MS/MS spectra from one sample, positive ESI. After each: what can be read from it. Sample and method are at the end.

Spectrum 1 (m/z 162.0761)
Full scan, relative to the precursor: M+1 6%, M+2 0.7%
73.0288;1.000 <C3H5O2+ (C3H7NO2 lost)>, 116.0711;0.209 <C5H10NO2+ (CH2O2 lost)>, 70.0656;0.103 <C4H8N+ (C2H4O4 lost)>, 162.0763;0.032 <C6H12NO4+ (precursor)>
Best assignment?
The ion is C6H12NO4+. (p = 0.99). Elutes at 503 s. Collision energy 35.

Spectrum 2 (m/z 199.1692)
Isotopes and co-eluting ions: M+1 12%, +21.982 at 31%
69.0703;1.000 <C5H9+>, 111.1174;0.314 <C8H15+ (C4H8O2 lost)>, 104.9486;0.156, 55.0546;0.150 <C4H7+>, 106.9643;0.134, 152.9695;0.077, 58.9428;0.076, 74.0966;0.074, 76.9534;0.059, 83.0858;0.051 <C6H11+>, 71.0494;0.034, 138.9538;0.033, 81.0701;0.033, 100.0761;0.032, 120.9434;0.031, 57.0701;0.031, 79.0546;0.030, 134.9589;0.028, 88.9532;0.026, 122.9590;0.024, 102.8626;0.023, 67.0545;0.020, 95.0861;0.020
What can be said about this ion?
The ion is C12H23O2+. (p = 1.00). Elutes at 503 s. Collision energy 35.

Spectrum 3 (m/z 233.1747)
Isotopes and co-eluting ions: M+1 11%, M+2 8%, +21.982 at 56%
57.0339;1.000 <C3H5O+>, 59.0495;0.283 <C3H7O+>, 99.0804;0.062 <C6H11O+>, 72.0447;0.054, 81.0702;0.053 <C6H9+>, 97.9621;0.042, 214.1535;0.041, 115.0757;0.039
Best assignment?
The ion is C12H25O4+. (p = 0.98). Elutes at 504 s. Collision energy 35.
Possible structures (probability): C=CCOCC(C)OCC(C)OCC(C)O as [M+H]+ 0.05 | Tetrapropylene glycol, CC(O)COC(C)COC(C)COC(C)CO as [M+H-H2O]+ 0.05 | none of these 0.90

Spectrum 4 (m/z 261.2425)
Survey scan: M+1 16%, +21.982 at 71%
59.0495;1.000 <C3H7O+>, 103.0758;0.365 <C5H11O2+>, 57.0702;0.332 <C4H9+>, 71.0860;0.298 <C5H11+>, 85.1017;0.199 <C6H13+>
Which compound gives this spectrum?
C15H33O3+; most likely C15H32O3 as [M+H]+. No structure assigned. Class: Organooxygen compounds. (p = 0.97). Elutes at 505 s. Collision energy 35.
Possible structures for C15H32O3 [M+H]+ (probability): 1-[2-(2-methoxyethoxy)ethoxy]decane, CCCCCCCCCCOCCOCCOC 0.45 | none of these 0.55

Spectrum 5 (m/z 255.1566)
255.1576;1.000 <C12H24NaO4+ (precursor)>, 69.0701;0.106 <C5H9+>, 57.0702;0.090 <C4H9+>, 55.0546;0.089 <C4H7+>, 71.0858;0.080 <C5H11+>, 83.0858;0.071 <C6H11+>, 67.0545;0.069 <C5H7+>, 135.1174;0.067 <C10H15+>, 130.1595;0.065, 81.0701;0.062 <C6H9+>, 93.0702;0.051 <C7H9+>, 183.7815;0.050, 151.9846;0.049, 79.9906;0.049, 106.0788;0.046 <C8H10+•>, 218.8378;0.046, 171.9232;0.046, 50.0284;0.042
Annotation?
The ion is C12H24NaO4+. This ion alone may not settle the call. (p = 0.96). Elutes at 505 s. Collision energy 35.

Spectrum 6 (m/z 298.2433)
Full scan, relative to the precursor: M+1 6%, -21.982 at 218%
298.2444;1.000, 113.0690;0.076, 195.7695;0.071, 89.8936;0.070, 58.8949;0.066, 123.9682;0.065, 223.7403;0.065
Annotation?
Unassigned. Elutes at 506 s. Collision energy 35.

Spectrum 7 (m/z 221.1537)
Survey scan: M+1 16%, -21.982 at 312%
57.0703;1.000 <C4H9+>, 109.1016;0.962 <C8H13+>, 193.1593;0.841 <C13H21O+ (CO lost)>, 111.0808;0.640 <C7H11O+>, 119.0858;0.605 <C9H11+>, 55.0545;0.532 <C4H7+>, 137.0967;0.517 <C9H13O+ (C5H8O lost)>, 175.1487;0.486 <C13H19+ (CH2O2 lost)>, 133.1015;0.458 <C10H13+ (C4H8O2 lost)>, 105.0701;0.426 <C8H9+>, 107.0858;0.391 <C8H11+>, 91.0545;0.374 <C7H7+>, 83.0858;0.372 <C6H11+>, 81.0702;0.366 <C6H9+>, 93.0702;0.361 <C7H9+>, 67.0546;0.350 <C5H7+>, 121.0651;0.347 <C8H9O+>, 203.1798;0.314, 221.1539;0.285 <C14H21O2+ (precursor)>, 135.0809;0.283 <C9H11O+ (C5H10O lost)>, 79.0547;0.277 <C6H7+>, 153.0911;0.271 <C9H13O2+ (C5H8 lost)>, 165.0914;0.271 <C10H13O2+ (C4H8 lost)>, 109.0651;0.255 <C7H9O+>, 69.0703;0.248 <C5H9+>, 161.0962;0.236 <C11H13O+ (C3H8O lost)>, 137.0607;0.236 <C8H9O2+ (C6H12 lost)>, 188.8681;0.218
What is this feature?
The ion is C14H21O2+. (p = 1.00). Elutes at 506 s. Collision energy 35.

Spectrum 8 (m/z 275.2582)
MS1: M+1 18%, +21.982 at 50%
59.0495;1.000 <C3H7O+>, 71.0859;0.637 <C5H11+>, 85.1016;0.498 <C6H13+>, 57.0702;0.285 <C4H9+>, 117.0914;0.066 <C6H13O2+>, 69.0703;0.055 <C5H9+>, 83.0858;0.031
Identity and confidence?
C16H35O3+; most likely C16H34O3 as [M+H]+. No structure assigned. (p = 0.99). Elutes at 506 s. Collision energy 35.
Possible structures for C16H34O3 [M+H]+ (probability): 1-(1-decoxypropan-2-yloxy)propan-2-ol, CCCCCCCCCCOCC(C)OCC(C)O 0.11 | CC(C)CCCC(C)CCOCC(C)OCC(C)O (in silico) 0.08 | none of these 0.81

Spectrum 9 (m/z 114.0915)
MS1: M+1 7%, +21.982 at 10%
114.0918;1.000 <C6H12NO+ (precursor)>, 79.0547;0.154 <C6H7+ (H2O + NH3 lost)>, 69.0702;0.128 <C5H9+ (CH3NO lost)>, 96.0812;0.063 <C6H10N+ (H2O lost)>, 55.0546;0.060 <C4H7+ (C2H5NO lost)>, 97.0651;0.029 <C6H9O+ (NH3 lost)>, 72.0811;0.024 <C4H10N+ (C2H2O lost)>, 67.0544;0.023 <C5H7+ (CH5NO lost)>, 86.0967;0.015 <C5H12N+ (CO lost)>, 68.0499;0.012 <C4H6N+ (C2H6O lost)>, 67.9707;0.011, 83.0504;0.011 <C5H7O+ (CH5N lost)>, 95.8744;0.011, 63.9243;0.010
Annotation?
The ion is C6H12NO+. (p = 1.00). Elutes at 506 s. Collision energy 35.

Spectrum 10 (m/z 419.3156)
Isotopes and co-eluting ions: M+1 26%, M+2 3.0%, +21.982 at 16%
149.0238;1.000 <C8H5O3+>, 71.0859;0.681 <C5H11+>, 85.1016;0.334 <C6H13+>, 57.0702;0.313 <C4H9+>, 167.0347;0.051 <C8H7O4+>, 295.8340;0.047, 80.9481;0.045, 275.0367;0.044, 197.1215;0.043, 69.8978;0.040
Which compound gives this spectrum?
Best formula C26H42O4 as [M+H]+; not identified further. Elutes at 507 s. Collision energy 35.

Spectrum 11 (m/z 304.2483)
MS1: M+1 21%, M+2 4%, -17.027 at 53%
111.1173;1.000 <C8H15+>, 69.0703;0.857 <C5H9+>, 304.2486;0.782 <C16H34NO4+ (precursor)>, 256.2283;0.337 <C15H30NO2+ (CH4O2 lost)>, 88.0760;0.211 <C4H10NO+>, 199.1701;0.159 <C12H23O2+>, 104.1370;0.108, 125.0026;0.106, 110.1179;0.100, 101.9975;0.095, 74.0274;0.092
Annotation?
Ion formula probably C16H34NO4+. (p = 0.80). Elutes at 508 s. Collision energy 35.

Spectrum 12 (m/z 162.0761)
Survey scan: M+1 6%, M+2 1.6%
73.0288;1.000 <C3H5O2+ (C3H7NO2 lost)>, 116.0711;0.250 <C5H10NO2+ (CH2O2 lost)>, 70.0655;0.103 <C4H8N+ (C2H4O4 lost)>, 162.0765;0.034 <C6H12NO4+ (precursor)>
What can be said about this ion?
The ion is C6H12NO4+. (p = 0.99). Elutes at 508 s. Collision energy 35.

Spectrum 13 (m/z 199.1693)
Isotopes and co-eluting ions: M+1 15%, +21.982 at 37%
69.0703;1.000 <C5H9+>, 111.1173;0.311 <C8H15+ (C4H8O2 lost)>, 104.9485;0.172, 55.0546;0.169 <C4H7+>, 106.9642;0.143, 74.0968;0.095, 58.9428;0.088, 76.9535;0.070, 152.9697;0.063, 83.0858;0.054 <C6H11+>, 120.9435;0.039, 134.9589;0.029, 75.9457;0.029, 81.0703;0.028, 88.9530;0.025, 67.0544;0.025, 71.9679;0.024, 100.0763;0.024, 57.0700;0.024, 93.0696;0.023, 71.0495;0.023, 138.9540;0.022, 140.8227;0.021, 72.0448;0.021
What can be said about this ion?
The ion is C12H23O2+. (p = 1.00). Elutes at 508 s. Collision energy 35.

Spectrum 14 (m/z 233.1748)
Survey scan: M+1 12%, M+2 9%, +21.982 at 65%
57.0339;1.000 <C3H5O+>, 59.0495;0.459 <C3H7O+>, 105.0010;0.057, 141.0664;0.054, 169.0611;0.054, 105.1291;0.044, 99.0128;0.041, 123.9068;0.040, 57.9488;0.039
Identity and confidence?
The ion is C12H25O4+. (p = 0.98). Elutes at 509 s. Collision energy 35.
Possible structures (probability): C=CCOCC(C)OCC(C)OCC(C)O as [M+H]+ 0.05 | Tetrapropylene glycol, CC(O)COC(C)COC(C)COC(C)CO as [M+H-H2O]+ 0.05 | none of these 0.90

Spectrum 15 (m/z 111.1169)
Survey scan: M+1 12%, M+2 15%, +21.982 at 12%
69.0701;1.000 <C5H9+ (C3H6 lost)>, 55.0546;0.451 <C4H7+ (C4H8 lost)>, 69.9918;0.396, 103.8898;0.390
Best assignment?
The ion is C8H15+. (p = 1.00). Elutes at 509 s. Collision energy 35.

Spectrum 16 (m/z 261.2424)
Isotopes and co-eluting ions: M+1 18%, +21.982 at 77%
59.0495;1.000 <C3H7O+>, 57.0702;0.354 <C4H9+>, 103.0758;0.337 <C5H11O2+>, 71.0859;0.265 <C5H11+>, 85.1017;0.196 <C6H13+>, 121.0861;0.027, 83.0860;0.025
Annotation?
C15H33O3+; most likely C15H32O3 as [M+H]+. No structure assigned. Class: Organooxygen compounds. (p = 0.97). Elutes at 510 s. Collision energy 35.
Possible structures for C15H32O3 [M+H]+ (probability): 1-[2-(2-methoxyethoxy)ethoxy]decane, CCCCCCCCCCOCCOCCOC 0.45 | none of these 0.55

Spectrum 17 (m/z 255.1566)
255.1576;1.000 <C12H24NaO4+ (precursor)>, 57.0701;0.105 <C4H9+>, 83.0858;0.084 <C6H11+>, 81.0701;0.063 <C6H9+>, 69.0702;0.059 <C5H9+>, 213.1097;0.058, 95.0860;0.056 <C7H11+>, 55.9670;0.054, 71.0858;0.053 <C5H11+>, 55.0545;0.052 <C4H7+>, 141.9974;0.044, 203.8833;0.044, 95.9318;0.041, 177.8209;0.041, 89.8919;0.040
What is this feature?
The ion is C12H24NaO4+. This ion alone may not settle the call. (p = 0.96). Elutes at 510 s. Collision energy 35.

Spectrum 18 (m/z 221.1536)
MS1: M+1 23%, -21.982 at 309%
57.0702;1.000 <C4H9+>, 193.1589;0.701 <C13H21O+ (CO lost)>, 119.0859;0.699 <C9H11+>, 111.0807;0.688 <C7H11O+>, 109.1015;0.615 <C8H13+>, 81.0702;0.565 <C6H9+>, 95.0858;0.515 <C7H11+>, 107.0859;0.514 <C8H11+>, 137.0967;0.511 <C9H13O+ (C5H8O lost)>, 67.0545;0.490 <C5H7+>, 55.0545;0.438 <C4H7+>, 221.1537;0.395 <C14H21O2+ (precursor)>, 69.0703;0.379 <C5H9+>, 175.1484;0.365 <C13H19+ (CH2O2 lost)>, 133.1017;0.360 <C10H13+ (C4H8O2 lost)>, 91.0546;0.349 <C7H7+>, 83.0858;0.347 <C6H11+>, 105.0703;0.280 <C8H9+>, 121.1019;0.280 <C9H13+>, 147.1177;0.274 <C11H15+ (C3H6O2 lost)>, 59.0495;0.263 <C3H7O+>, 121.0651;0.261 <C8H9O+>, 118.0142;0.261, 153.0913;0.240 <C9H13O2+ (C5H8 lost)>, 159.0805;0.238 <C11H11O+ (C3H10O lost)>, 206.2246;0.230, 151.1127;0.229 <C10H15O+ (C4H6O lost)>, 97.9954;0.225
Best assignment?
The ion is C14H21O2+. (p = 1.00). Elutes at 511 s. Collision energy 35.

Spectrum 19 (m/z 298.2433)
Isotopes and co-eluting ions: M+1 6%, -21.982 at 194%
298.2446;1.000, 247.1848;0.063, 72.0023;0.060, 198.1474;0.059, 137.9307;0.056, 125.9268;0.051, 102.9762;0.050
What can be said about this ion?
Unassigned. Elutes at 511 s. Collision energy 35.

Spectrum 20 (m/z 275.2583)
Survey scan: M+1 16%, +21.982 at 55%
59.0495;1.000 <C3H7O+>, 71.0859;0.569 <C5H11+>, 85.1016;0.468 <C6H13+>, 57.0702;0.277 <C4H9+>, 117.0915;0.062 <C6H13O2+>, 69.0702;0.056 <C5H9+>, 83.0859;0.029, 135.1017;0.024
What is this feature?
C16H35O3+; most likely C16H34O3 as [M+H]+. No structure assigned. (p = 0.99). Elutes at 511 s. Collision energy 35.
Possible structures for C16H34O3 [M+H]+ (probability): 1-(1-decoxypropan-2-yloxy)propan-2-ol, CCCCCCCCCCOCC(C)OCC(C)O 0.11 | CC(C)CCCC(C)CCOCC(C)OCC(C)O (in silico) 0.08 | none of these 0.81

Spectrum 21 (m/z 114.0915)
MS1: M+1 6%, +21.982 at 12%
114.0918;1.000 <C6H12NO+ (precursor)>, 79.0547;0.139 <C6H7+ (H2O + NH3 lost)>, 69.0702;0.134 <C5H9+ (CH3NO lost)>, 96.0812;0.078 <C6H10N+ (H2O lost)>, 55.0546;0.057 <C4H7+ (C2H5NO lost)>, 97.0651;0.026 <C6H9O+ (NH3 lost)>, 55.0180;0.026 <C3H3O+ (C3H9N lost)>, 67.0545;0.022 <C5H7+ (CH5NO lost)>, 68.0498;0.016 <C4H6N+ (C2H6O lost)>, 72.0811;0.016 <C4H10N+ (C2H2O lost)>, 54.0338;0.015 <C3H4N+ (C3H8O lost)>, 89.1165;0.012, 111.0664;0.011, 81.0766;0.011, 83.8846;0.011, 93.0821;0.011
Identity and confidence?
The ion is C6H12NO+. (p = 1.00). Elutes at 512 s. Collision energy 35.

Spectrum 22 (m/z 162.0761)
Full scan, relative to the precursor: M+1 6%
73.0288;1.000 <C3H5O2+ (C3H7NO2 lost)>, 116.0711;0.237 <C5H10NO2+ (CH2O2 lost)>, 70.0656;0.122 <C4H8N+ (C2H4O4 lost)>, 162.0766;0.041 <C6H12NO4+ (precursor)>
Which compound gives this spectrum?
The ion is C6H12NO4+. (p = 0.99). Elutes at 514 s. Collision energy 35.

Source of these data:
Source: Vibrio cholerae
Mass spectrometer: Thermo Fusion Orbitrap
Strain: N16961 background
Method: rp pos
Material: bacterial cells
Sample: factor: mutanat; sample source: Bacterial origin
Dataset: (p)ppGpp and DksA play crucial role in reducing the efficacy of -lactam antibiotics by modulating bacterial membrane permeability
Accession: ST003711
